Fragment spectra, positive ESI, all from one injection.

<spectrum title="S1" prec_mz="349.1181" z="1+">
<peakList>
  <pt mz="212.0720" intensity="80" ion="C13H10NO2+"/>
  <pt mz="213.0778" intensity="27"/>
  <pt mz="240.0659" intensity="799" ion="C14H10NO3+"/>
  <pt mz="241.0718" intensity="249"/>
  <pt mz="321.1248" intensity="38" ion="C19H17N2O3+ (CO lost)"/>
  <pt mz="349.1171" intensity="999" ion="C20H17N2O4+ precursor"/>
</peakList>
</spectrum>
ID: Ion C20H17N2O4+, likely [M+H]+ of C20H16N2O4; structure open. (p = 0.95). RT = 3.2 min

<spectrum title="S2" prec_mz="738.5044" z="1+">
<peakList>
  <pt mz="109.1015" intensity="46" ion="C8H13+"/>
  <pt mz="111.1217" intensity="39"/>
  <pt mz="120.9672" intensity="413"/>
  <pt mz="121.1005" intensity="73" ion="C9H13+"/>
  <pt mz="123.1216" intensity="36"/>
  <pt mz="127.1177" intensity="30"/>
  <pt mz="131.0860" intensity="39"/>
  <pt mz="163.1520" intensity="36"/>
  <pt mz="164.0095" intensity="999" ion="C2H8NNaO4P+"/>
  <pt mz="184.0744" intensity="376"/>
  <pt mz="185.0737" intensity="41"/>
  <pt mz="239.2352" intensity="61"/>
  <pt mz="263.2382" intensity="89" ion="C18H31O+"/>
  <pt mz="337.2769" intensity="38"/>
  <pt mz="377.3318" intensity="60"/>
  <pt mz="381.2975" intensity="208" ion="C21H42NaO4+"/>
  <pt mz="382.2970" intensity="75" ion="C22H40NO4+"/>
  <pt mz="415.2272" intensity="59" ion="C21H36O6P+"/>
  <pt mz="429.3641" intensity="44"/>
  <pt mz="433.2326" intensity="58" ion="C19H39NaO7P+"/>
  <pt mz="439.2175" intensity="109"/>
  <pt mz="575.5015" intensity="355"/>
  <pt mz="576.5048" intensity="143"/>
  <pt mz="589.4915" intensity="34"/>
  <pt mz="597.4844" intensity="646" ion="C37H66NaO4+"/>
  <pt mz="598.4947" intensity="149"/>
  <pt mz="599.5011" intensity="156" ion="C37H68NaO4+"/>
  <pt mz="600.4984" intensity="55"/>
  <pt mz="601.5156" intensity="148" ion="C37H70NaO4+"/>
  <pt mz="615.4860" intensity="42"/>
  <pt mz="695.4602" intensity="203" ion="C37H69NaO8P+ (C2H5N lost)"/>
  <pt mz="696.4641" intensity="128" ion="C36H68NNaO8P+ (C3H6 lost)"/>
  <pt mz="736.5858" intensity="31"/>
  <pt mz="736.6462" intensity="32"/>
  <pt mz="738.5020" intensity="333" ion="C39H74NNaO8P+ precursor"/>
</peakList>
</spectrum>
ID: Ion formula C39H74NNaO8P+; adduct and structure open. Likely class: Glycerophospholipids. (p = 0.98). RT = 7.9 min

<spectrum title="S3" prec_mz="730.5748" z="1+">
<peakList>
  <pt mz="95.0859" intensity="52" ion="C7H11+"/>
  <pt mz="102.0938" intensity="39"/>
  <pt mz="104.1079" intensity="38"/>
  <pt mz="121.1046" intensity="38"/>
  <pt mz="125.0977" intensity="55"/>
  <pt mz="135.1139" intensity="63"/>
  <pt mz="141.1565" intensity="44"/>
  <pt mz="142.9437" intensity="49"/>
  <pt mz="173.1127" intensity="37"/>
  <pt mz="184.0734" intensity="999" ion="C5H15NO4P+"/>
  <pt mz="185.1070" intensity="41"/>
  <pt mz="241.1934" intensity="36"/>
  <pt mz="256.0941" intensity="43" ion="C8H19NO6P+"/>
  <pt mz="259.1711" intensity="57" ion="C17H23O2+"/>
  <pt mz="263.2343" intensity="96"/>
  <pt mz="264.2458" intensity="75"/>
  <pt mz="268.0247" intensity="45"/>
  <pt mz="274.0748" intensity="40"/>
  <pt mz="284.2979" intensity="43"/>
  <pt mz="291.1967" intensity="38"/>
  <pt mz="306.2707" intensity="54"/>
  <pt mz="317.2024" intensity="53"/>
  <pt mz="327.3213" intensity="46"/>
  <pt mz="337.2811" intensity="55"/>
  <pt mz="339.2848" intensity="175"/>
  <pt mz="340.3000" intensity="39"/>
  <pt mz="344.0081" intensity="39"/>
  <pt mz="350.1729" intensity="44" ion="C15H29NO6P+"/>
  <pt mz="392.2924" intensity="47" ion="C20H43NO4P+"/>
  <pt mz="393.1591" intensity="47"/>
  <pt mz="437.1845" intensity="106"/>
  <pt mz="544.2823" intensity="37"/>
  <pt mz="589.5575" intensity="707" ion="C39H73O3+"/>
  <pt mz="590.5577" intensity="206"/>
  <pt mz="591.5611" intensity="60"/>
  <pt mz="592.5745" intensity="38"/>
</peakList>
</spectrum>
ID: Ion formula C41H81NO7P+; adduct and structure open. Likely class: Glycerophospholipids. (p = 1.00). RT = 6.3 min

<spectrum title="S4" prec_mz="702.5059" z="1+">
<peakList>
  <pt mz="95.0878" intensity="33"/>
  <pt mz="109.1030" intensity="79"/>
  <pt mz="123.1196" intensity="50"/>
  <pt mz="137.1344" intensity="38"/>
  <pt mz="158.9649" intensity="103"/>
  <pt mz="175.1484" intensity="40" ion="C13H19+"/>
  <pt mz="225.2189" intensity="106"/>
  <pt mz="226.2221" intensity="36"/>
  <pt mz="226.9528" intensity="553"/>
  <pt mz="245.2309" intensity="33"/>
  <pt mz="263.2423" intensity="52"/>
  <pt mz="294.9348" intensity="53"/>
  <pt mz="299.2565" intensity="88"/>
  <pt mz="306.2757" intensity="84"/>
  <pt mz="319.2538" intensity="32"/>
  <pt mz="337.2842" intensity="43"/>
  <pt mz="338.2755" intensity="38"/>
  <pt mz="362.9261" intensity="87"/>
  <pt mz="561.4852" intensity="999"/>
  <pt mz="562.4858" intensity="378"/>
  <pt mz="563.4897" intensity="69"/>
  <pt mz="602.5179" intensity="35"/>
</peakList>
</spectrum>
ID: phosphatidylethanolamine; PE 33:2; C38H72NO8P; [M+H]+. RT = 12.2 min

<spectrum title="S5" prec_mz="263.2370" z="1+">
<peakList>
  <pt mz="95.0876" intensity="983"/>
  <pt mz="97.0653" intensity="157" ion="C6H9O+"/>
  <pt mz="99.0848" intensity="158"/>
  <pt mz="105.0724" intensity="641"/>
  <pt mz="107.0874" intensity="722"/>
  <pt mz="108.0910" intensity="112"/>
  <pt mz="109.0646" intensity="111" ion="C7H9O+"/>
  <pt mz="109.1019" intensity="628" ion="C8H13+"/>
  <pt mz="110.1081" intensity="114"/>
  <pt mz="111.0818" intensity="173" ion="C7H11O+"/>
  <pt mz="119.0864" intensity="452" ion="C9H11+"/>
  <pt mz="121.1023" intensity="410" ion="C9H13+"/>
  <pt mz="123.0820" intensity="159" ion="C8H11O+"/>
  <pt mz="123.1150" intensity="121"/>
  <pt mz="133.1024" intensity="564" ion="C10H13+"/>
  <pt mz="134.1063" intensity="109"/>
  <pt mz="135.1174" intensity="146" ion="C10H15+"/>
  <pt mz="137.0975" intensity="198" ion="C9H13O+"/>
  <pt mz="147.1179" intensity="581" ion="C11H15+"/>
  <pt mz="148.1220" intensity="95"/>
  <pt mz="149.1319" intensity="306" ion="C11H17+"/>
  <pt mz="151.1136" intensity="124"/>
  <pt mz="161.1344" intensity="502"/>
  <pt mz="163.1492" intensity="305" ion="C12H19+"/>
  <pt mz="165.1645" intensity="94" ion="C12H21+ (C6H10O lost)"/>
  <pt mz="166.1661" intensity="99"/>
  <pt mz="175.1474" intensity="270"/>
  <pt mz="189.1637" intensity="262" ion="C14H21+ (C4H10O lost)"/>
  <pt mz="190.1666" intensity="101"/>
  <pt mz="203.1775" intensity="195"/>
  <pt mz="205.1953" intensity="115" ion="C15H25+ (C3H6O lost)"/>
  <pt mz="217.2032" intensity="100"/>
  <pt mz="219.2154" intensity="117"/>
  <pt mz="245.2267" intensity="999" ion="C18H29+ (H2O lost)"/>
  <pt mz="246.2305" intensity="127"/>
  <pt mz="263.2370" intensity="426" ion="C18H31O+ precursor"/>
</peakList>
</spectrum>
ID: Ion formula C18H31O+; adduct and structure open. (p = 0.99). RT = 7.4 min

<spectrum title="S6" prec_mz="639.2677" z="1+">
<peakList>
  <pt mz="116.0724" intensity="59"/>
  <pt mz="148.1116" intensity="53" ion="C10H14N+"/>
  <pt mz="180.1020" intensity="83" ion="C10H14NO2+"/>
  <pt mz="183.1154" intensity="83" ion="C6H16FN2O3+"/>
  <pt mz="197.1322" intensity="50" ion="C15H17+"/>
  <pt mz="200.1424" intensity="79"/>
  <pt mz="201.1284" intensity="117"/>
  <pt mz="204.0440" intensity="76"/>
  <pt mz="204.0708" intensity="78"/>
  <pt mz="205.0928" intensity="76"/>
  <pt mz="210.1119" intensity="60"/>
  <pt mz="218.0421" intensity="51"/>
  <pt mz="228.1354" intensity="60"/>
  <pt mz="241.0731" intensity="52" ion="C11H13O6+"/>
  <pt mz="243.0890" intensity="64"/>
  <pt mz="257.0697" intensity="150"/>
  <pt mz="258.1839" intensity="49"/>
  <pt mz="273.1013" intensity="149"/>
  <pt mz="275.0797" intensity="999" ion="C15H10F3N2+"/>
  <pt mz="276.0861" intensity="78"/>
  <pt mz="278.0892" intensity="55"/>
  <pt mz="322.1268" intensity="57"/>
  <pt mz="325.2148" intensity="53"/>
  <pt mz="334.1457" intensity="71"/>
  <pt mz="346.1584" intensity="51"/>
  <pt mz="417.2182" intensity="49"/>
  <pt mz="439.1649" intensity="367"/>
  <pt mz="440.1805" intensity="116"/>
  <pt mz="445.2433" intensity="53"/>
  <pt mz="448.2239" intensity="51"/>
  <pt mz="458.1669" intensity="56"/>
  <pt mz="524.3455" intensity="52"/>
  <pt mz="544.0533" intensity="54"/>
  <pt mz="596.1890" intensity="62"/>
  <pt mz="602.0294" intensity="192"/>
  <pt mz="637.3445" intensity="66"/>
</peakList>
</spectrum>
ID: Formula only (level 4): C35H37F3N2O6, [M+H]+. RT = 3.7 min

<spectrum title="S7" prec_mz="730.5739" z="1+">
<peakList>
  <pt mz="95.0883" intensity="35"/>
  <pt mz="125.0013" intensity="42" ion="C2H6O4P+"/>
  <pt mz="127.1581" intensity="35"/>
  <pt mz="141.1682" intensity="31"/>
  <pt mz="169.1936" intensity="46"/>
  <pt mz="183.2103" intensity="34"/>
  <pt mz="184.0734" intensity="999" ion="C5H15NO4P+"/>
  <pt mz="185.0751" intensity="56"/>
  <pt mz="253.2916" intensity="33"/>
  <pt mz="263.2376" intensity="51" ion="C18H31O+"/>
  <pt mz="306.2798" intensity="156" ion="C20H36NO+"/>
  <pt mz="309.3178" intensity="46" ion="C21H41O+"/>
  <pt mz="321.2770" intensity="32"/>
  <pt mz="337.2713" intensity="69"/>
  <pt mz="339.2883" intensity="160" ion="C21H39O3+"/>
  <pt mz="340.2898" intensity="53"/>
  <pt mz="392.2976" intensity="35"/>
  <pt mz="467.3081" intensity="97"/>
  <pt mz="468.3068" intensity="33"/>
  <pt mz="589.5519" intensity="635"/>
  <pt mz="590.5582" intensity="215"/>
  <pt mz="591.5600" intensity="53"/>
</peakList>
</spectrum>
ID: Ion formula C41H81NO7P+; adduct and structure open. Likely class: Glycerophospholipids. (p = 0.99). RT = 6.6 min

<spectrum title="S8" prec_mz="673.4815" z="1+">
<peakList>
  <pt mz="95.0906" intensity="198"/>
  <pt mz="107.0863" intensity="47" ion="C8H11+"/>
  <pt mz="109.1025" intensity="119" ion="C8H13+"/>
  <pt mz="111.0500" intensity="46"/>
  <pt mz="119.0849" intensity="156" ion="C9H11+"/>
  <pt mz="121.1012" intensity="57" ion="C9H13+"/>
  <pt mz="123.1201" intensity="151"/>
  <pt mz="124.1254" intensity="51"/>
  <pt mz="137.1297" intensity="80"/>
  <pt mz="147.1163" intensity="55" ion="C11H15+"/>
  <pt mz="151.1483" intensity="51" ion="C11H19+"/>
  <pt mz="155.0108" intensity="152" ion="C3H8O5P+"/>
  <pt mz="163.1503" intensity="54"/>
  <pt mz="184.0714" intensity="80"/>
  <pt mz="189.1644" intensity="61" ion="C14H21+"/>
  <pt mz="205.1125" intensity="44"/>
  <pt mz="211.1840" intensity="101"/>
  <pt mz="212.1579" intensity="45"/>
  <pt mz="239.2380" intensity="176" ion="C16H31O+"/>
  <pt mz="245.2290" intensity="125" ion="C18H29+"/>
  <pt mz="261.2212" intensity="112" ion="C18H29O+"/>
  <pt mz="263.2368" intensity="240" ion="C18H31O+"/>
  <pt mz="264.2394" intensity="117"/>
  <pt mz="281.1360" intensity="48"/>
  <pt mz="313.2739" intensity="177" ion="C19H37O3+"/>
  <pt mz="317.2458" intensity="51"/>
  <pt mz="337.2700" intensity="113"/>
  <pt mz="347.1638" intensity="58"/>
  <pt mz="376.2743" intensity="123"/>
  <pt mz="573.4831" intensity="58"/>
  <pt mz="575.5020" intensity="999" ion="C37H67O4+ (H3PO4 lost)"/>
  <pt mz="576.5099" intensity="478" ion="C37H68O4+•"/>
  <pt mz="577.5056" intensity="137"/>
  <pt mz="671.4955" intensity="65"/>
  <pt mz="671.6157" intensity="98"/>
  <pt mz="673.4889" intensity="96" ion="C37H70O8P+ precursor"/>
</peakList>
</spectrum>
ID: Ion C37H70O8P+, likely [M+H]+ of C37H69O8P; structure open. Likely class: Glycerophospholipids. (p = 0.94). RT = 9.0 min

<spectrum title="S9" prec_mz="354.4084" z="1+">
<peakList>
  <pt mz="312.3634" intensity="8" ion="C21H46N+ (C3H6 lost)"/>
  <pt mz="352.3561" intensity="7"/>
  <pt mz="354.4093" intensity="999" ion="C24H52N+ precursor"/>
</peakList>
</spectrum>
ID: Ion formula C24H52N+; adduct and structure open. Likely class: Organonitrogen compounds. (p = 0.99). RT = 9.3 min

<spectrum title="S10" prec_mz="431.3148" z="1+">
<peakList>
  <pt mz="97.1013" intensity="150" ion="C7H13+"/>
  <pt mz="109.0683" intensity="98"/>
  <pt mz="109.1013" intensity="99" ion="C8H13+"/>
  <pt mz="131.0869" intensity="161" ion="C10H11+"/>
  <pt mz="133.1011" intensity="89" ion="C10H13+"/>
  <pt mz="145.0542" intensity="154"/>
  <pt mz="147.1117" intensity="91"/>
  <pt mz="149.0989" intensity="78"/>
  <pt mz="159.0805" intensity="112" ion="C11H11O+"/>
  <pt mz="161.0965" intensity="189" ion="C11H13O+"/>
  <pt mz="161.1318" intensity="126"/>
  <pt mz="166.0798" intensity="88"/>
  <pt mz="175.1070" intensity="74"/>
  <pt mz="177.1271" intensity="85" ion="C12H17O+"/>
  <pt mz="185.1337" intensity="114" ion="C14H17+"/>
  <pt mz="187.1148" intensity="159"/>
  <pt mz="187.1512" intensity="93"/>
  <pt mz="194.1059" intensity="99"/>
  <pt mz="199.1476" intensity="138" ion="C15H19+"/>
  <pt mz="201.1320" intensity="91"/>
  <pt mz="216.1519" intensity="74"/>
  <pt mz="225.1357" intensity="78"/>
  <pt mz="226.1721" intensity="124" ion="C17H22+•"/>
  <pt mz="229.1570" intensity="90"/>
  <pt mz="271.1634" intensity="141"/>
  <pt mz="272.1723" intensity="76"/>
  <pt mz="303.2361" intensity="132"/>
  <pt mz="311.2935" intensity="999" ion="C20H39O2+"/>
  <pt mz="312.2979" intensity="354"/>
  <pt mz="325.2043" intensity="122"/>
  <pt mz="327.2794" intensity="137"/>
  <pt mz="341.2440" intensity="88"/>
  <pt mz="371.3022" intensity="182"/>
  <pt mz="395.2891" intensity="148"/>
  <pt mz="413.3047" intensity="285" ion="C27H41O3+ (H2O lost)"/>
  <pt mz="429.3051" intensity="99"/>
</peakList>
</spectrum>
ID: Ion formula C27H43O4+; adduct and structure open. (p = 0.96). RT = 6.9 min

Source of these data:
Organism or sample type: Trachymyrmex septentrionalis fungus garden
Mass spectrometer: maXis
Extract: dichloromethane:methanol 2:1
Material: fungus garden
Method: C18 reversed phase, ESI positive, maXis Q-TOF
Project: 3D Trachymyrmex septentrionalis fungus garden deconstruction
Tags: Trachymyrmex septentrionalis, Fungus garden
